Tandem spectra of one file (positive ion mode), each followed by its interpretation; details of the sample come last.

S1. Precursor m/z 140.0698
53.0381 7 C4H5+ loss of C3H5NO2
55.0173 5 C3H3O+ loss of C4H7NO
55.0538 7 C4H7+ loss of C3H3NO2
55.9340 7
56.0491 6 C3H6N+ loss of C4H4O2
56.9644 6
59.9400 5
67.0536 15 C5H7+ loss of C2H3NO2
68.0489 11 C4H6N+ loss of C3H4O2
69.0328 8 C4H5O+ loss of C3H5NO
69.0441 4
70.0645 8 C4H8N+ loss of C3H2O2
80.0487 21 C5H6N+ loss of C2H4O2
82.0644 5 C5H8N+ loss of C2H2O2
84.0438 4 C4H6NO+ loss of C3H4O
84.0800 6 C5H10N+ loss of C2O2
94.0643 100 C6H8N+ loss of CH2O2
95.0482 6 C6H7O+ loss of CH3NO
96.0435 10 C5H6NO+ loss of C2H4O
98.0592 6 C5H8NO+ loss of C2H2O
108.0434 8 C6H6NO+ loss of CH4O
110.0593 7 C6H8NO+ loss of CH2O
112.0384 10 C5H6NO2+ loss of C2H4
112.0748 16 C6H10NO+ loss of CO
122.0592 34 C7H8NO+ loss of H2O
125.0462 4
138.0540 23
140.0696 38 precursor
ID: Composition C7H10NO2+; not identified further. It comes off at 1104 s.

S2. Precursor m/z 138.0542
53.0384 6 C4H5+ loss of C3H3NO2
55.0539 6 C4H7+ loss of C3HNO2
56.0490 11 C3H6N+ loss of C4H2O2
56.9644 8
65.0380 21 C5H5+ loss of C2H3NO2
67.0412 5
67.0536 14 C5H7+ loss of C2HNO2
68.0489 9 C4H6N+ loss of C3H2O2
71.9512 8
80.0488 21 C5H6N+ loss of C2H2O2
82.0644 28 C5H8N+ loss of C2O2
92.0487 17 C6H6N+ loss of CH2O2
93.0563 9 C6H7N+•
94.0279 80 C5H4NO+ loss of C2H4O
94.0643 23 C6H8N+ loss of CO2
95.0484 6 C6H7O+ loss of HNCO
96.0435 20 C5H6NO+ loss of C2H2O
101.9491 26
106.0033 8
109.0514 5
110.0591 66 C6H8NO+ loss of CO
110.0961 5
119.9596 12
120.0434 32 C7H6NO+ loss of H2O
120.0800 5
123.0669 5
126.0541 8
138.0539 100 precursor
ID: Composition C7H8NO2+; not identified further. It comes off at 1104 s.

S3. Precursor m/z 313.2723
55.0536 11 C4H7+
56.9642 1
57.0329 29 C3H5O+
57.0692 100 C4H9+
67.0535 11 C5H7+
69.0691 13 C5H9+
71.0847 60 C5H11+
79.0534 1
81.0689 19 C6H9+
83.0485 1
83.0845 15 C6H11+
85.1002 34 C6H13+
89.0588 5
93.0690 1
95.0844 27 C7H11+
97.1001 9 C7H13+
99.1158 1
103.0742 4 C5H11O2+
109.1000 13 C8H13+
111.1164 2
121.0999 2
123.1155 5 C9H15+ loss of C10H22O3
137.1312 2
151.1472 1
239.2367 2
257.2458 7 C16H33O2+ loss of C3H4O
299.0598 4
313.2718 40 precursor
ID: Composition C19H37O3+; not identified further. Class: Glycerolipids. It comes off at 1115 s.

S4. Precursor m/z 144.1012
53.0380 8 C4H5+ loss of C3H9NO2
55.0538 18 C4H7+ loss of C3H7NO2
56.0490 33 C3H6N+ loss of C4H8O2
57.0331 4 C3H5O+ loss of C4H9NO
57.0695 5 C4H9+ loss of C3H5NO2
60.0438 7 C2H6NO+ loss of C5H8O
68.0490 7 C4H6N+ loss of C3H8O2
69.0330 6 C4H5O+ loss of C3H9NO
69.0692 22 C5H9+ loss of C2H5NO2
70.0645 61 C4H8N+ loss of C3H6O2
74.0593 5 C3H8NO+ loss of C4H6O
80.0488 5 C5H6N+ loss of C2H8O2
81.0328 6 C5H5O+ loss of C2H9NO
84.0436 33 C4H6NO+ loss of C3H8O
84.0800 10 C5H10N+ loss of C2H4O2
86.0958 6 C5H12N+ loss of C2H2O2
88.0386 21 C3H6NO2+ loss of C4H8
96.0435 16 C5H6NO+ loss of C2H8O
98.0592 100 C5H8NO+ loss of C2H6O
98.0956 68 C6H12N+ loss of CH2O2
115.0534 7
115.9692 8
116.1061 7 C6H14NO+ loss of CO
117.0691 7
126.0541 20
129.0679 9
129.9847 30
144.1009 16 precursor
ID: Composition C7H14NO2+; not identified further. It comes off at 1112 s.

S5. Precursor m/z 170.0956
55.0537 6 C4H7+ loss of C8H5N
55.9339 38
56.0489 6 C3H6N+ loss of C9H6
56.9642 4
65.0382 5 C5H5+ loss of C7H7N
68.0488 6 C4H6N+ loss of C8H6
70.0645 12 C4H8N+ loss of C8H4
80.0488 6 C5H6N+ loss of C7H6
81.0328 6
82.0643 6 C5H8N+ loss of C7H4
84.0440 5
92.0486 47 C6H6N+ loss of C6H6
93.0564 86 C6H7N+•
94.0642 4 C6H8N+ loss of C6H4
96.0435 9
96.0800 8
97.0517 4
98.0591 7
101.9490 12
106.0642 4 C7H8N+ loss of C5H4
110.0591 8
124.0748 15
126.0540 5
142.0853 8
152.0696 9
153.0685 7 C12H9+ loss of NH3
155.0842 4
170.0953 100 precursor
ID: Composition C12H12N+; not identified further. Class: Benzene and substituted derivatives. It comes off at 1104 s.

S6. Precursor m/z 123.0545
53.0381 8 C4H5+ loss of C2H2N2O
55.0173 1
55.0538 2
65.0380 1
67.0536 6
68.0488 1 C4H6N+ loss of C2HNO
72.9364 7
78.0331 2 C5H4N+ loss of CH3NO
79.0535 4
80.0487 92 C5H6N+ loss of HNCO
81.0691 6
90.9469 4
95.0483 7
95.0595 1
95.0847 3
96.0435 29 C5H6NO+ loss of HCN
105.0024 6
105.0438 2 C6H5N2+ loss of H2O
106.0278 3 C6H4NO+ loss of NH3
108.9575 2
123.0543 100 precursor
ID: [M+H]+ of C6H6N2O. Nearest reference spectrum Nicotinamide, NC(=O)c1cccnc1; the fit is partial, so an isomer is as likely. Ambiguous: Isonicotinamide (NC(=O)c1ccncc1) fits too. Belongs to Organoheterocyclic compounds > Pyridines and derivatives. It comes off at 1113 s.

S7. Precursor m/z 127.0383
53.0018 1
53.0382 47 C4H5+ loss of C2H2O3
54.0334 1
55.0174 44 C3H3O+ loss of C3H4O2
55.0538 5 C4H7+ loss of C2O3
57.0330 7 C3H5O+ loss of C3H2O2
62.9285 2
67.0173 1
67.0536 2
69.0329 4 C4H5O+ loss of C2H2O2
71.0122 2
71.0485 14 C4H7O+ loss of C2O2
79.0536 3
81.0328 30 C5H5O+ loss of CH2O2
81.0692 6
83.0120 3 C4H3O2+ loss of C2H4O
83.0484 2 C5H7O+ loss of CO2
84.0437 1
85.0276 3 C4H5O2+ loss of C2H2O
85.0502 1
95.0484 1
97.0069 2
99.0025 2
99.0432 7 C5H7O2+ loss of CO
109.0275 23 C6H5O2+ loss of H2O
113.0180 3
116.9653 4
127.0380 100 precursor
ID: Composition C6H7O3+; not identified further. It comes off at 1107 s.

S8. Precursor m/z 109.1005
51.0225 4 C4H3+ loss of C4H10
53.0017 2
53.0381 87 C4H5+ loss of C4H8
55.0174 10
55.0538 24 C4H7+ loss of C4H6
58.9531 3
59.9297 4
60.9375 4
65.0380 10 C5H5+ loss of C3H8
66.0459 5
67.0536 100 C5H7+ loss of C3H6
69.0692 9 C5H9+ loss of C3H4
72.9364 84
77.0077 3
77.0381 3
79.0535 38 C6H7+ loss of C2H6
80.0488 5
81.0328 41
81.0691 51 C6H9+ loss of C2H4
82.0642 2
90.9468 28
91.0534 7
94.0404 16
95.0483 8
105.0440 3
107.0481 3
107.0848 3
109.1003 30 precursor
ID: Composition C8H13+; not identified further. May be an in-source fragment. It comes off at 1114 s.

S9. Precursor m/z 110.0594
53.0381 5 C4H5+ loss of C2H3NO
54.0333 4 C3H4N+ loss of C3H4O
54.0415 2
55.0173 3 C3H3O+ loss of C3H5N
55.0285 3
55.0538 13 C4H7+ loss of C2HNO
56.0491 3 C3H6N+ loss of C3H2O
59.9297 5
59.9401 1
64.9962 2
65.0380 22 C5H5+ loss of CH3NO
67.0410 24
67.0536 5 C5H7+ loss of HNCO
68.0488 5 C4H6N+ loss of C2H2O
68.0568 3
69.0695 1
73.9369 1
80.0487 10 C5H6N+ loss of CH2O
81.0567 2
82.0404 1
82.0643 42 C5H8N+ loss of CO
83.0481 1
83.0598 2
92.0487 10 C6H6N+ loss of H2O
93.0326 1
95.0358 1
96.0438 1
110.0591 100 precursor
ID: Composition C6H8NO+; not identified further. It comes off at 1110 s.

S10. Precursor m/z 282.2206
51.0581 2
55.0537 3 C4H7+
57.0694 4 C4H9+
69.0694 2 C5H9+
73.0462 2
81.0689 2 C6H9+
84.9588 11
91.0567 2
93.0692 2 C7H9+ loss of C13H19N
98.9746 3
112.9899 2
131.0003 2
134.0952 32 C9H12N+ loss of C11H16
143.0007 2
158.9968 3
195.8434 2
210.1270 3 C15H16N+ loss of C5H12
211.1345 6 C15H17N+•
266.9965 4
267.9978 6
268.9770 15
282.2202 100 precursor
ID: Composition C20H28N+; not identified further. It comes off at 1112 s.
Possible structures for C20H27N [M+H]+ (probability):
N-phenyl-4-(2,4,4-trimethylpentan-2-yl)aniline, CC(C)(C)CC(C)(C)c1ccc(Nc2ccccc2)cc1, p=0.11
DBDPA, CC(C)(C)c1ccc(Nc2ccc(C(C)(C)C)cc2)cc1, p=0.04
not listed, p=0.85

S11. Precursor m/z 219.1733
55.0538 11 C4H7+ loss of C11H16O
56.9644 13
57.0693 10 C4H9+ loss of C11H14O
67.0536 12 C5H7+ loss of C10H16O
69.0692 18 C5H9+ loss of C10H14O
77.0378 8 C6H5+ loss of C9H18O
79.0535 30 C6H7+ loss of C9H16O
81.0692 20 C6H9+ loss of C9H14O
84.9589 23
91.0534 12 C7H7+ loss of C8H16O
93.0690 33 C7H9+ loss of C8H14O
95.0482 42 C6H7O+ loss of C9H16
95.0846 18 C7H11+ loss of C8H12O
98.9743 7
105.0437 19
105.0691 8 C8H9+ loss of C7H14O
107.0846 33 C8H11+ loss of C7H12O
119.0852 8 C9H11+ loss of C6H12O
121.1002 29 C9H13+ loss of C6H10O
133.1008 9 C10H13+ loss of C5H10O
135.1158 14 C10H15+ loss of C5H8O
140.9993 14
145.1002 8 C11H13+ loss of C4H10O
149.1315 9 C11H17+ loss of C4H6O
192.9630 12
203.1419 42 C14H19O+ loss of CH4
206.9788 9
219.1731 100 precursor
ID: Composition C15H23O+; not identified further. It comes off at 1104 s.
Possible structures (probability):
3,5-Di-tert-butyl-4-hydroxybenzyl alcohol, CC(C)(C)c1cc(CO)cc(C(C)(C)C)c1O as [M+H-H2O]+, p=0.19
Muurolladie-3-One, CC1=CC2C(CC1=O)C(C)=CCC2C(C)C as [M+H]+, p=0.04
not listed, p=0.77

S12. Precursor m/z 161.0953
55.0174 9 C3H3O+ loss of C8H10
55.0538 13 C4H7+ loss of C7H6O
56.9643 17
67.0536 14 C5H7+ loss of C6H6O
79.0536 26 C6H7+ loss of C5H6O
81.0691 20 C6H9+ loss of C5H4O
91.0534 62 C7H7+ loss of C4H6O
93.0690 12 C7H9+ loss of C4H4O
95.0481 8 C6H7O+ loss of C5H6
103.0232 20
103.0533 8 C8H7+ loss of C3H6O
105.0690 100 C8H9+ loss of C3H4O
115.0534 14 C9H7+ loss of C2H6O
117.0690 15 C9H9+ loss of C2H4O
118.9622 11
119.0294 8
119.0678 15
119.0846 65 C9H11+ loss of C2H2O
121.0637 11 C8H9O+ loss of C3H4
128.0614 8
131.0844 8 C10H11+ loss of CH2O
132.9778 27
133.0336 24
133.0638 10 C9H9O+ loss of C2H4
133.1002 31 C10H13+ loss of CO
146.0717 15 C10H10O+•
146.9934 21
161.0951 47 precursor
ID: Composition C11H13O+; not identified further. It comes off at 1105 s.

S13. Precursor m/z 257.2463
55.0538 32 C4H7+
57.0694 100 C4H9+
67.0536 17 C5H7+ loss of C11H26O2
69.0693 26 C5H9+ loss of C11H24O2
71.0849 35 C5H11+ loss of C11H22O2
79.0534 10 C6H7+ loss of C10H26O2
81.0692 29 C6H9+ loss of C10H24O2
83.0849 19 C6H11+ loss of C10H22O2
84.9589 26
85.1005 11 C6H13+ loss of C10H20O2
89.0590 14
93.0691 17 C7H9+ loss of C9H24O2
95.0847 26 C7H11+ loss of C9H22O2
105.0691 9
107.0846 12 C8H11+ loss of C8H22O2
108.0434 17
109.1003 25 C8H13+ loss of C8H20O2
119.0848 11
121.1001 14 C9H13+ loss of C7H20O2
125.0701 20
133.1003 13
135.1159 17 C10H15+ loss of C6H18O2
147.1155 20
149.1313 15
161.1312 21
175.1471 13
200.9177 14
240.0858 19
ID: Composition C16H33O2+; not identified further. It comes off at 1104 s.
Possible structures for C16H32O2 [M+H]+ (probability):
Palmitic acid, CCCCCCCCCCCCCCCC(=O)O, p=0.07
not listed, p=0.93

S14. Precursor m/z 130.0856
53.9386 1
55.0538 14 C4H7+ loss of C2H5NO2
56.0490 18 C3H6N+ loss of C3H6O2
56.9643 2
57.0330 1
57.0694 3
58.0646 2
67.0536 3
70.0645 5 C4H8N+ loss of C2H4O2
72.0441 1
72.0801 4 C4H10N+ loss of C2H2O2
79.9481 2
82.0643 4
84.0436 32 C4H6NO+ loss of C2H6O
84.0800 100 C5H10N+ loss of CH2O2
85.0639 1
88.0206 1
94.0644 1
95.0482 2
102.0904 3
103.0532 5
111.8911 2
111.9842 4
112.0749 2
115.0534 3
115.9691 3
130.0853 12 precursor
ID: Composition C6H12NO2+; not identified further. It comes off at 1108 s.

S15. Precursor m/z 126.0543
53.0381 21 C4H5+ loss of C2H3NO2
55.0174 5 C3H3O+ loss of C3H5NO
55.0538 8 C4H7+ loss of C2HNO2
56.0490 15 C3H6N+ loss of C3H2O2
56.9643 2
57.0334 1
63.0225 2
67.0410 2
68.0126 1
68.0489 4 C4H6N+ loss of C2H2O2
69.0566 4
70.0645 15 C4H8N+ loss of C2O2
80.0487 100 C5H6N+ loss of CH2O2
81.0327 8 C5H5O+ loss of CH3NO
81.0564 2
82.0643 5 C5H8N+ loss of CO2
83.0722 6
84.0436 13 C4H6NO+ loss of C2H2O
84.0800 3
89.9390 1
96.0435 3
97.0514 2
98.0592 13 C5H8NO+ loss of CO
98.0956 2
108.0434 31 C6H6NO+ loss of H2O
108.0797 3
109.0275 2
126.0540 48 precursor
ID: Composition C6H8NO2+; not identified further. It comes off at 1108 s.

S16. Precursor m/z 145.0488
53.0382 42 C4H5+ loss of C2H4O4
55.0174 30 C3H3O+ loss of C3H6O3
55.0538 3
56.9643 15
57.0330 21 C3H5O+ loss of C3H4O3
69.0329 10 C4H5O+ loss of C2H4O3
71.0121 9 C3H3O2+ loss of C3H6O2
71.0485 59 C4H7O+ loss of C2H2O3
80.9443 6
81.0328 18 C5H5O+ loss of CH2O2 + H2O
83.0120 36 C4H3O2+ loss of C2H6O2
84.9589 22
84.9913 2
85.0277 17 C4H5O2+ loss of C2H4O2
88.0750 2
91.0534 7
97.0277 3
99.0432 100 C5H7O2+ loss of CH2O2
101.0225 6 C4H5O3+ loss of C2H4O
102.9694 5
105.0690 7
115.0534 7
116.9653 43
117.0689 9
127.0380 16 C6H7O3+ loss of H2O
130.0768 4
130.9809 94
145.0486 8 precursor
ID: Composition C6H9O4+; not identified further. May be an in-source fragment. It comes off at 1105 s.

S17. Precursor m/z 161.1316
55.0175 8
55.0538 13 C4H7+ loss of C8H10
56.9643 13
67.0537 16 C5H7+ loss of C7H10
69.0330 9
69.0694 10 C5H9+ loss of C7H8
79.0535 25 C6H7+ loss of C6H10
81.0691 22 C6H9+ loss of C6H8
91.0534 67 C7H7+ loss of C5H10
93.0691 16 C7H9+ loss of C5H8
95.0482 10
103.0232 17
105.0690 100 C8H9+ loss of C4H8
115.0535 12
117.0689 17 C9H9+ loss of C3H8
118.9621 8
119.0677 11
119.0846 60 C9H11+ loss of C3H6
121.0339 8
121.0638 9
131.0846 9 C10H11+ loss of C2H6
132.9777 22
133.0336 27
133.0639 10
133.1003 36 C10H13+ loss of C2H4
146.0717 12
146.9936 20
161.1313 45 precursor
ID: Composition C12H17+; not identified further. It comes off at 1106 s.
Possible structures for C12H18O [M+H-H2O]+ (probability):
1-ethenyl-2-methyl-5-prop-1-en-2-ylcyclohex-2-en-1-ol, C=CC1(O)CC(C(=C)C)CC=C1C, p=0.19
not listed, p=0.81

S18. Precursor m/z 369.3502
57.0696 19 C4H9+
67.0539 18 C5H7+
69.0695 24 C5H9+
71.0851 16 C5H11+
81.0694 46 C6H9+
83.0851 26 C6H11+
93.0694 20 C7H9+
95.0850 60 C7H11+
97.1006 18 C7H13+
105.0693 20 C8H9+
107.0850 23 C8H11+
109.1006 56 C8H13+
119.0849 20 C9H11+
121.1006 23 C9H13+
123.1162 21 C9H15+
133.1005 25 C10H13+
135.1162 49 C10H15+
147.1161 81 C11H15+
149.1318 25 C11H17+
161.1318 62 C12H17+
163.1474 12 C12H19+
175.1474 24 C13H19+ loss of C14H26
189.1631 14 C14H21+ loss of C13H24
201.1629 12 C15H21+ loss of C12H24
215.1787 17 C16H23+ loss of C11H22
243.2100 12
259.2411 12 C19H31+ loss of C8H14
369.3504 100 precursor
ID: Composition C27H45+; not identified further. Class: Steroids and steroid derivatives. It comes off at 1110 s.

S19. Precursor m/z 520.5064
67.0536 8 C5H7+
73.0461 37
91.0566 47
93.0693 8 C7H9+
121.1006 9 C9H13+
149.0438 37
150.0440 8
167.0544 77
168.0554 19
225.0414 8
239.0941 15
240.0958 7
264.2674 53 C18H34N+
280.2618 18 C18H34NO+
281.0493 9
282.0509 14
282.2760 9
299.0605 100
300.0612 93
301.0580 39
344.9745 19
345.9753 20
346.9724 13
359.0276 7
360.0264 9
416.0358 7
502.4966 27
520.5049 18 precursor
ID: Head-group and chain ions give ceramide: Cer 18:1;O2/16:0, C34H67NO3, [M+H-H2O]+. Double-bond positions are not determined. It comes off at 1106 s.

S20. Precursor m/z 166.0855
53.9388 5
55.0539 6 C4H7+ loss of C5H5NO2
67.0537 6 C5H7+ loss of C4H5NO2
68.0489 8 C4H6N+ loss of C5H6O2
68.0571 5
79.0536 7 C6H7+ loss of C3H5NO2
80.0487 20 C5H6N+ loss of C4H6O2
81.0692 5 C6H9+ loss of C3H3NO2
82.0645 6 C5H8N+ loss of C4H4O2
93.0695 9 C7H9+ loss of C2H3NO2
94.0643 5 C6H8N+ loss of C3H4O2
95.0484 7 C6H7O+ loss of C3H5NO
96.0438 11 C5H6NO+ loss of C4H6O
101.9488 12
103.0534 15 C8H7+ loss of CH5NO2
106.0646 6 C7H8N+ loss of C2H4O2
108.0434 24 C6H6NO+ loss of C3H6O
110.0593 10 C6H8NO+ loss of C3H4O
120.0442 5 C7H6NO+ loss of C2H6O
120.0798 100 C8H10N+ loss of CH2O2
124.0746 15 C7H10NO+ loss of C2H2O
129.0153 7
138.0536 19 C7H8NO2+ loss of C2H4
138.0647 5
138.0903 11 C8H12NO+ loss of CO
148.0379 12
148.0744 14 C9H10NO+ loss of H2O
166.0852 40 precursor
ID: Composition C9H12NO2+; not identified further. It comes off at 1111 s.

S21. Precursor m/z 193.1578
55.0174 17 C3H3O+ loss of C10H18
55.0538 51 C4H7+ loss of C9H14O
56.9643 64
57.0330 21 C3H5O+ loss of C10H16
57.0694 15 C4H9+ loss of C9H12O
67.0536 67 C5H7+ loss of C8H14O
69.0692 24 C5H9+ loss of C8H12O
79.0535 59 C6H7+ loss of C7H14O
81.0327 14 C5H5O+ loss of C8H16
81.0691 100 C6H9+ loss of C7H12O
84.9589 60
91.0534 57 C7H7+ loss of C6H14O
93.0690 27 C7H9+ loss of C6H12O
95.0482 27 C6H7O+ loss of C7H14
95.0847 51 C7H11+ loss of C6H10O
98.9746 19
100.9901 22
102.9689 12
105.0690 38 C8H9+ loss of C5H12O
107.0847 12 C8H11+ loss of C5H10O
109.0639 52 C7H9O+ loss of C6H12
109.1005 15 C8H13+ loss of C5H8O
119.0846 30 C9H11+ loss of C4H10O
123.0798 13 C8H11O+ loss of C5H10
133.1003 24 C10H13+ loss of C3H8O
147.1157 12 C11H15+ loss of C2H6O
178.0765 15
193.1578 25 precursor
ID: Composition C13H21O+; not identified further. It comes off at 1108 s.

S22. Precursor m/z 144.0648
53.0382 8 C4H5+ loss of C2H5NO3
55.0538 22 C4H7+ loss of C2H3NO3
56.0490 36 C3H6N+ loss of C3H4O3
56.9643 6
57.0694 6 C4H9+ loss of C2HNO3
60.0439 7 C2H6NO+ loss of C4H4O2
69.0328 6 C4H5O+ loss of C2H5NO2
69.0693 24 C5H9+ loss of CHNO3
70.0363 6
70.0645 65 C4H8N+ loss of C2H2O3
79.9481 6
80.0487 6 C5H6N+ loss of CH2O2 + H2O
81.0329 6 C5H5O+ loss of CH5NO2
84.0436 39 C4H6NO+ loss of C2H4O2
84.0800 8
86.0954 6
88.0385 31 C3H6NO2+ loss of C3H4O
96.0436 18 C5H6NO+ loss of CH4O2
98.0592 100 C5H8NO+ loss of CH2O2
98.0956 75
114.0540 6 C5H8NO2+ loss of CH2O
115.0533 12
115.9691 13
117.0689 11
126.0539 17 C6H8NO2+ loss of H2O
129.0676 9
129.9846 40
144.0646 49 precursor
ID: Composition C6H10NO3+; not identified further. It comes off at 1104 s.

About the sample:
Species: Homo sapiens
Mass spectrometer: Orbitrap Fusion Lumos
Preparation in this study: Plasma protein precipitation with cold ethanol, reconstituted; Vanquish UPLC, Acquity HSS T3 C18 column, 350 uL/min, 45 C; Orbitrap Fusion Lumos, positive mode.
Material: plasma (NIST RM 8231 suite)
Group: suite 3 material A
Extract: cold ethanol protein precipitation
Method: C18 HSS T3, positive mode
Study: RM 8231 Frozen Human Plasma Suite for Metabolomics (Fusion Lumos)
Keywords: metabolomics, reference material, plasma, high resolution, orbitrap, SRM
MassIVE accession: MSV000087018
